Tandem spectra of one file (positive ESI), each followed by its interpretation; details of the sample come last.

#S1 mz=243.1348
strong (>30%): 86.0965 [C5H12N+] 98.0964 [C6H12N+] 70.0654 [C4H8N+] 114.0661 84.0445 [C4H6NO+] 84.0810 [C5H10N+] 132.1019 [C6H14NO2+] 197.1284 [C10H17N2O2+ loss of CH2O2] 225.1599 243.1359 [C11H19N2O4+ precursor] 116.0705 [C5H10NO2+] 138.0912 [C8H12NO+] 108.0444 [C6H6NO+] 72.0810 [C4H10N+]
medium (5-30%): 165.0911 [C10H13O2+ loss of CH6N2O2] 180.0650 [C9H10NO3+ loss of C2H9NO] 129.1021 [C6H13N2O+] 162.0553 [C9H8NO2+ loss of C2H11NO2] 152.0708 [C8H10NO2+ loss of C3H9NO2] 198.0759 [C9H12NO4+ loss of C2H7N] 224.0912 123.0440 [C7H7O2+] 197.1656 178.0501 206.0448 133.0647 [C9H9O+] 112.0756 [C6H10NO+] 110.0966 [C7H12N+] 226.1632 156.1386 [C9H18NO+ loss of C2HNO3] 114.0550 [C5H8NO2+] 130.0865 [C6H12NO2+] 226.0712 141.1021 [C7H13N2O+] 207.1013 226.1073 [C11H16NO4+ loss of NH3]
The ion is C11H19N2O4+. Estimated probability 0.99. It comes off at 40 s.

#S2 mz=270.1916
strong (>30%): 270.1925 [C12H24N5O2+ precursor] 211.1439 [C11H19N2O2+ loss of CH5N3] 70.0654 [C4H8N+]
medium (5-30%): 84.0809 [C5H10N+] 183.1487 [C10H19N2O+ loss of C2H5N3O] 72.0810 [C4H10N+] 86.0966 [C5H12N+] 212.1471 162.0546 98.0602 [C5H8NO+] 253.1678 225.0702 120.0807 [C8H10N+] 103.0386 85.0651 [C5H9O+] 252.1500 110.0711 [C5H8N3+] 116.0702 [C5H10NO2+] 76.0217
weak (<5%): 140.0703 [C7H10NO2+] 148.0390 [C8H6NO2+] 234.0763 99.0441 [C5H7O2+] 253.1182 154.0858 [C8H12NO2+] 136.0754 [C8H10NO+] 60.0559 126.0547 [C6H8NO2+] 84.0446 [C4H6NO+] 69.0701 183.1133 93.0694 113.0591 95.0859 263.0468 210.1604
Likely formula C12H23N5O2 ([M+H]+, ion C12H24N5O2+). Likely class: Carboxylic acids and derivatives. Estimated probability 0.91. It comes off at 57 s.
Chance of each structure for C12H23N5O2 [M+H]+: cyclo(L-Leu-Arg), CC(C)CC1NC(=O)C(CCCNC(=N)N)NC1=O 0.19; CCC(C)C1NC(=O)C(CCCNC(=N)N)NC1=O (in silico) 0.07; not listed 0.74

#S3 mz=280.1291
strong (>30%): 200.0705 [C12H10NO2+ loss of CH8N2O2] 120.0808 [C8H10N+] 246.0754 165.0546 175.0865 [C10H11N2O+] 183.0652 87.0554 [C3H7N2O+] 136.0618 221.0920 [C11H13N2O3+ loss of C2H5NO] 166.0863 [C9H12NO2+] 162.0410
medium (5-30%): 177.1021 [C10H13N2O+] 263.1025 [C13H15N2O4+ loss of NH3] 91.0542 [C7H7+] 201.0742 70.0654 [C4H8N+] 70.0290 [C3H4NO+] 84.0808 [C5H10N+] 131.0493 [C9H7O+] 234.1254 86.0964 [C5H12N+] 245.0916 [C13H13N2O3+ loss of H2O + NH3] 247.0795 130.0649 [C9H8N+] 116.0706 132.0654 172.0755 [C11H10NO+] 166.0576 280.1274 [C13H18N3O4+ precursor] 72.0811 [C4H10N+] 182.0603 [C12H8NO+ loss of CH10N2O3] 121.0841 228.0652 102.0550 176.0904 137.0596
C13H17N3O4, [M+H]+: asparaginyl-phenylalanine or an isomer (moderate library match). NC(=O)CC(N)C(=O)NC(Cc1ccccc1)C(=O)O. It comes off at 51 s.

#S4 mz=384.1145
strong (>30%): 252.0725 [C9H10N5O4+ from *n1cnc2c(NC(CC(=O)O)C(=O)O)ncnc21]
medium (5-30%): 384.1148 [C14H18N5O8+ precursor] 253.0754 162.0774 [C7H8N5+] 234.0619 136.0616 [C5H6N5+ protonated adenine] 206.0673 70.0654
weak (<5%): 188.0567 [C8H6N5O+] 84.0808 192.0513 114.0913 116.0707 244.1290 130.0863 72.0811 86.0601 198.1242
[M+H]+, C14H17N5O8, C(CC(=O)O)(Nc1ncnc2c1ncn2C1OC(CO)C(O)C1O)C(=O)O, S-N6-succinyladenosine [level 2]. It comes off at 36 s.

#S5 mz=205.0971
strong (>30%): 188.0705 [C11H10NO2+ loss of NH3] 146.0600 [C9H8NO+ loss of C2H5NO]
medium (5-30%): 189.0739 144.0807 [C10H10N+ loss of CH3NO2] 159.0917 [C10H11N2+ loss of CH2O2] 118.0650 [C8H8N+ loss of C3H5NO2] 147.0634
weak (<5%): 132.0807 [C9H10N+ loss of C2H3NO2] 170.0600 [C11H8NO+ loss of H2O + NH3] 205.0970 [C11H13N2O2+ precursor]
Neutral formula C11H12N2O2 ([M+H]+); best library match Tryptophan, SMILES NC(Cc1c[nH]c2ccccc12)C(=O)O. The isomer O=C(O)CNCc1c[nH]c2ccccc12 fits about as well. It comes off at 53 s.

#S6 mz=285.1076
strong (>30%): 208.0605 [C10H10NO4+ loss of C2H7NO2] 250.0706 [C12H12NO5+ loss of H2O + NH3] 180.0655 [C9H10NO3+] 225.0870 [C10H13N2O4+ loss of C2H4O2] 232.0604 [C12H10NO4+ loss of 2 H2O + NH3] 222.0761 [C11H12NO4+ loss of CH5NO2] 182.0812 [C9H12NO3+]
medium (5-30%): 84.0809 [C5H10N+] 207.0764 [C10H11N2O3+ loss of C2H6O3] 249.0869 [C12H13N2O4+ loss of 2 H2O] 136.0757 [C8H10NO+] 70.0654 [C4H8N+] 209.0638 251.0741 188.0705 [C11H10NO2+ loss of CH7NO4] 156.0808 [C11H10N+] 130.0861 [C6H12NO2+] 152.0706 [C8H10NO2+] 72.0810 [C4H10N+] 161.0712 [C9H9N2O+] 267.0983 [C12H15N2O5+ loss of H2O] 116.0705 [C5H10NO2+] 226.0904 233.0638 183.1125 [C9H15N2O2+] 86.0965 [C5H12N+] 203.0815 [C11H11N2O2+ loss of CH6O4]
weak (<5%): 112.0758 [C6H10NO+] 204.0658 [C11H10NO3+ loss of CH7NO3] 240.1016 181.0692 223.0795 194.0812 [C10H12NO3+ loss of C2H5NO3] 168.0773 183.0861 178.0859
The ion is C12H17N2O6+. Estimated probability 0.99. It comes off at 39 s.

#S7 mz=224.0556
strong (>30%): 108.0444 [C6H6NO+] 178.0499 [C9H8NO3+ loss of CH2O2]
medium (5-30%): 206.0448 [C10H8NO4+ loss of H2O] 165.0546 [C9H9O3+ loss of CHNO2] 120.0808 93.0699 [C7H9+] 160.0393 [C9H6NO2+ loss of CH2O2 + H2O] 80.0496 [C5H6N+] 121.0648 [C8H9O+] 84.0809 109.0477
weak (<5%): 180.0659 [C9H10NO3+ loss of CO2] 58.0656 207.0479 136.0392 123.0441 70.0655 79.0544 136.0760 155.9747 179.0538 206.0776 178.0839 206.1160 200.9719 179.1172 150.0547 87.0442 161.1074 165.1026 177.9565 196.0606 177.1102 134.0600 207.1132 106.0651
The ion is C10H10NO5+. Estimated probability 0.98. It comes off at 41 s.
Chance of each structure for C10H9NO5 [M+H]+: O=Cc1ccc2n1C(CC(=O)O)C(=O)OC2 (in silico) 0.10; O=C1C=CC(=NC(CC(=O)O)C(=O)O)C=C1 (in silico) 0.03; not listed 0.87

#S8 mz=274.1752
strong (>30%): 121.0648 [C8H9O+] 126.0220 149.0596 [C9H9O2+] 115.0866 [C5H11N2O+] 86.0965 [C5H12N+] 143.0814 [C6H11N2O2+] 132.1020 [C6H14NO2+]
medium (5-30%): 84.0809 [C5H10N+] 70.0656 [C4H8N+] 72.0811 [C4H10N+] 116.0707 [C5H10NO2+] 232.9277 203.1389 [C9H19N2O3+ loss of C3H5NO] 120.0810 [C8H10N+] 229.1538 [C11H21N2O3+ loss of CH3NO] 122.0676 150.0633 170.1179 [C9H16NO2+] 257.1500 [C12H21N2O4+ loss of NH3] 129.1020 [C6H13N2O+] 216.1241 [C10H18NO4+ loss of C2H6N2] 107.0491 [C7H7O+]
weak (<5%): 130.1229 [C7H16NO+] 84.9600 84.0444 [C4H6NO+] 130.0863 [C6H12NO2+] 144.0657 183.1489 108.0111 110.0713 60.0450 201.1235 152.0697 102.0548 158.1180 118.0864
Likely formula C12H23N3O4 ([M+H]+, ion C12H24N3O4+). Estimated probability 0.97. It comes off at 58 s.

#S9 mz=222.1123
strong (>30%): 120.0807 [C8H10N+ phenylalanine immonium] 166.0862 [C9H12NO2+ from *NC(Cc1ccccc1)C(=O)O]
medium (5-30%): 222.1125 [C12H16NO3+ precursor] 177.1022 119.0492 [C8H7O+] 58.0656 [C3H8N+] 178.1224 [C11H16NO+ loss of CO2] 175.0865 163.0390 [C9H7O3+ loss of C3H9N]
weak (<5%): 91.0542 [C7H7+ benzyl/tropylium] 134.0597 [C8H8NO+ loss of C4H8O2] 131.0491 [C9H7O+ loss of C3H9NO2] 90.9767 70.0655 [C4H8N+] 84.0809 [C5H10N+] 135.0440 [C8H7O2+ loss of C4H9NO] 86.0965 [C5H12N+] 176.0704 [C10H10NO2+ loss of C2H6O] 149.0596 [C9H9O2+ from *C(Cc1ccccc1)C(=O)O] 158.0603 [C10H8NO+ loss of C2H8O2] 99.0443
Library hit: CCC(=O)NC(Cc1ccccc1)C(=O)O; C12H15NO3; [M+H]+. It comes off at 57 s.

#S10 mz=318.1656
strong (>30%): 86.0965 [C5H12N+] 173.1287 [C8H17N2O2+] 159.0765 [C6H11N2O3+] 141.0657 [C6H9N2O2+] 132.1018 [C6H14NO2+] 187.0713 [C7H11N2O4+] 201.1231 [C9H17N2O3+] 125.0962 [C8H13O+] 143.1178 [C7H15N2O+] 70.0656 [C4H8N+] 72.0810 [C4H10N+]
medium (5-30%): 84.0808 [C5H10N+] 188.0697 [C11H10NO2+] 158.0927 [C6H12N3O2+] 102.0550 [C4H8NO2+] 189.1228 [C8H17N2O3+] 84.0444 [C4H6NO+] 239.0222 116.0704 [C5H10NO2+] 101.0708 [C4H9N2O+] 143.1063 [C8H15O2+] 182.0810 [C9H12NO3+] 124.0393 [C6H6NO2+] 114.0549 [C5H8NO2+] 129.1022 [C6H13N2O+] 247.1279 [C10H19N2O5+ loss of C3H5NO] 130.0496 [C5H8NO3+] 197.1285 [C10H17N2O2+] 88.0392 [C3H6NO2+] 172.0387 [C10H6NO2+] 299.1702 186.0872 [C7H12N3O3+] 107.0855 [C8H11+] 74.0603 [C3H8NO+] 87.0553 [C3H7N2O+] 128.1073 [C7H14NO+]
Likely formula C13H23N3O6 ([M+H]+, ion C13H24N3O6+). Estimated probability 0.96. It comes off at 51 s.

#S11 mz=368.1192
strong (>30%): 252.0725 [C9H10N5O4+]
medium (5-30%): 162.0775 [C7H8N5+] 253.0748 70.0655 [C4H8N+] 136.0616 [C5H6N5+] 234.0624 192.0511 84.0809 [C5H10N+] 207.1128 [C11H15N2O2+] 224.1033 [C10H14N3O3+] 110.0712 [C5H8N3+]
weak (<5%): 188.0569 [C8H6N5O+] 206.0671 [C8H8N5O2+] 117.0545 [C5H9O3+] 116.0707 [C5H10NO2+] 368.1229 [C14H18N5O7+ precursor] 120.0808 99.0440 86.0964 72.0811 223.1551
Likely formula C14H17N5O7 ([M+H]+, ion C14H18N5O7+). Likely class: Purine nucleosides. Estimated probability 0.98. It comes off at 44 s.
Chance of each structure for C14H17N5O7 [M+H]+: O=C(O)CC(Nc1ncnc2c1ncn2C1CC(O)C(CO)O1)C(=O)O (in silico) 0.21; not listed 0.79

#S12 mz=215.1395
strong (>30%): 116.0706 [C5H10NO2+ from *N1CCCC1C(=O)O] 72.0811 [C4H10N+ valine immonium]
medium (5-30%): 70.0654 [C4H8N+ pyrrolinium (proline/pyrrolidine immonium)] 198.0761 215.1399 [C10H19N2O3+ precursor] 169.0613 169.0493 170.0811 [C8H12NO3+ loss of C2H7N] 117.0740 86.0966 [C5H12N+]
weak (<5%): 84.0809 [C5H10N+] 152.0702 [C8H10NO2+ loss of C2H9NO] 124.0756 55.0548 [C4H7+] 73.0843 168.0657 125.0709 [C6H9N2O+ loss of C4H10O2] 180.0652 92.9828
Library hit: Valylproline; C10H18N2O3; [M+H]+; CC(C)C(N)C(=O)N1CCCC1C(=O)O. Class: Carboxylic acids and derivatives. It comes off at 36 s.

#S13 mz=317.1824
strong (>30%): 86.0965 [C5H12N+] 141.0658 [C6H9N2O2+] 158.0925 [C6H12N3O2+] 173.1282 [C8H17N2O2+] 132.1020 [C6H14NO2+] 159.0764 [C6H11N2O3+] 186.0874 [C7H12N3O3+] 201.1230 [C9H17N2O3+] 116.0706 [C5H10NO2+] 72.0810 [C4H10N+]
medium (5-30%): 124.0392 [C6H6NO2+] 187.0710 [C7H11N2O4+] 70.0654 [C4H8N+] 84.0808 [C5H10N+] 143.1179 [C7H15N2O+] 189.1231 [C8H17N2O3+] 84.0445 [C4H6NO+] 299.1029 113.0711 [C5H9N2O+] 102.0550 [C4H8NO2+] 237.1234 [C12H17N2O3+ loss of CH8N2O2] 87.0554 [C3H7N2O+] 203.1389 [C9H19N2O3+] 184.0969 [C9H14NO3+] 129.1022 [C6H13N2O+] 101.0709 [C4H9N2O+] 88.0395 [C3H6NO2+] 254.1505 [C12H20N3O3+ loss of CH5NO2] 300.1575 283.1287 259.1445 171.1134 [C8H15N2O2+] 299.1707 [C13H23N4O4+ loss of H2O]
weak (<5%): 169.0609 [C7H9N2O3+] 157.1337 [C8H17N2O+] 241.1178 [C11H17N2O4+ loss of C2H8N2O]
Likely formula C13H24N4O5 ([M+H]+, ion C13H25N4O5+). Estimated probability 0.96. It comes off at 49 s.

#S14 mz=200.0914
strong (>30%): 154.0862 [C8H12NO2+ loss of CH2O2] 114.0661
medium (5-30%): 126.0912 [C7H12NO+ loss of C2H2O3] 200.0912 [C9H14NO4+ precursor] 128.9506 74.0967 146.9612 137.0960 155.0905 176.9826 84.0808 [C5H10N+] 70.0655 [C4H8N+] 158.9612 100.0755 [C5H10NO+] 86.0964 [C5H12N+] 120.0805 [C8H10N+ loss of CH4O4] 125.0024 165.0912 82.0652 [C5H8N+] 135.9451 83.0493 [C5H7O+] 182.0811 [C9H12NO3+ loss of H2O]
weak (<5%): 155.0699 [C8H11O3+ loss of CH3NO] 88.9683 155.1065 55.9349 137.0593 153.9561 95.0490 140.0468 139.0750 155.9747 81.0698 165.0544 135.0803 128.1433
The ion is C9H14NO4+. Estimated probability 1.00. It comes off at 59 s.
Chance of each structure for C9H13NO4 [M+H]+: 1-(2-oxopropanoyl)piperidine-2-carboxylic acid, CC(=O)C(=O)N1CCCCC1C(=O)O 0.14; not listed 0.86

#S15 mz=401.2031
strong (>30%): 72.0811 [C4H10N+] 116.0706 [C5H10NO2+] 187.0714 [C7H11N2O4+] 70.0654 [C4H8N+]
medium (5-30%): 169.0608 [C7H9N2O3+] 86.0964 [C5H12N+] 286.1386 [C12H20N3O5+] 84.0809 [C5H10N+] 240.1340 [C11H18N3O3+] 129.1022 [C6H13N2O+] 84.0445 [C4H6NO+] 268.1296 [C12H18N3O4+] 110.0714 [C5H8N3+]
weak (<5%): 140.0683 141.0655 215.1404 73.0845 234.0651 130.0503 55.0547 117.0737 102.0549 159.0762 132.0658 201.1238 91.9282 175.1237 255.1334 344.9182 56.0499 107.1055
Likely formula C17H28N4O7 ([M+H]+, ion C17H29N4O7+). Estimated probability 0.94. It comes off at 59 s.
Chance of each structure for C17H28N4O7 [M+H]+: CC(C)C(NC(=O)CNC(=O)C(N)CCC(=O)O)C(=O)N1CCCC1C(=O)O (in silico) 0.16; not listed 0.84

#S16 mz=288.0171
strong (>30%): 242.0116 [C9H8NO5S+ loss of CH2O2] 162.0550 [C9H8NO2+]
medium (5-30%): 261.0542 243.0145 72.0811 279.0647 270.0065 [C10H8NO6S+ loss of H2O] 163.0587 86.0965 143.1180 84.0810 70.0654
weak (<5%): 84.0445 [C4H6NO+] 217.0645 167.0340 101.0709 243.0771 288.0164 [C10H10NO7S+ precursor] 90.9766 171.1128 130.0861 130.0499 116.0705 105.0697 147.0435 129.1020 235.0749 147.1127 192.0329 243.0428
Likely formula C10H9NO7S ([M+H]+, ion C10H10NO7S+). Estimated probability 0.93. It comes off at 59 s.
Chance of each structure for C10H9NO7S [M+H]+: O=C(O)CC1C(=O)Nc2ccc(OS(=O)(=O)O)cc21 (in silico) 0.11; not listed 0.89

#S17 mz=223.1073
strong (>30%): 120.0807 [C8H10N+ phenylalanine immonium] 166.0862 [C9H12NO2+ from *NC(Cc1ccccc1)C(=O)O]
medium (5-30%): 177.1022 [C10H13N2O+ loss of CH2O2] 165.0545 [C9H9O3+ loss of C2H6N2] 58.0656 [C3H8N+] 121.0842 93.0699 [C7H9+ from *Cc1ccccc1] 119.0492 [C8H7O+] 121.0648 [C8H9O+] 167.0900 178.1225
weak (<5%): 223.1076 [C11H15N2O3+ precursor] 134.0598 [C8H8NO+ loss of C3H7NO2] 155.9750 79.0544 [C6H7+ from *c1ccccc1] 131.0493 [C9H7O+ loss of C2H8N2O2] 84.0808 [C5H10N+] 178.0861 [C10H12NO2+ loss of CH3NO] 200.9725 163.0391 [C9H7O3+ loss of C2H8N2] 60.0813 [C3H10N+] 91.0543 [C7H7+ benzyl/tropylium] 178.1057 87.0440 [C4H7O2+] 177.9568 138.0912 [C8H12NO+ loss of C3H3NO2] 149.0592 [C9H9O2+ from *C(Cc1ccccc1)C(=O)O]
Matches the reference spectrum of Glycyl-L-phenylalanine. Formula C11H14N2O3, ion [M+H]+, structure NCC(=O)NC(Cc1ccccc1)C(=O)O. It comes off at 55 s.

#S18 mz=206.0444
strong (>30%): 108.0444 [C6H6NO+ loss of C4H2O3]
medium (5-30%): 178.0499 [C9H8NO3+ loss of CO] 80.0497 160.0394 [C9H6NO2+ loss of CH2O2] 206.0446 [C10H8NO4+ precursor] 109.0478
weak (<5%): 84.0809 162.0549 120.0810 180.0402 103.0390 179.0532 136.0400 132.0442 99.0077 134.0596 81.0338
The ion is C10H8NO4+. Estimated probability 0.99. It comes off at 38 s.

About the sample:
Species: Mus musculus
Instrument: Q Exactive
Study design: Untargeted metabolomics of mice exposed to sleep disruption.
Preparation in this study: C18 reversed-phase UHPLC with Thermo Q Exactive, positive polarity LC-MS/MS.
Treatment: sleep disruption (group not specified)
Method: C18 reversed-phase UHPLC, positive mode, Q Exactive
Strain: C57BL/6N
Title: ONR MouseStudy
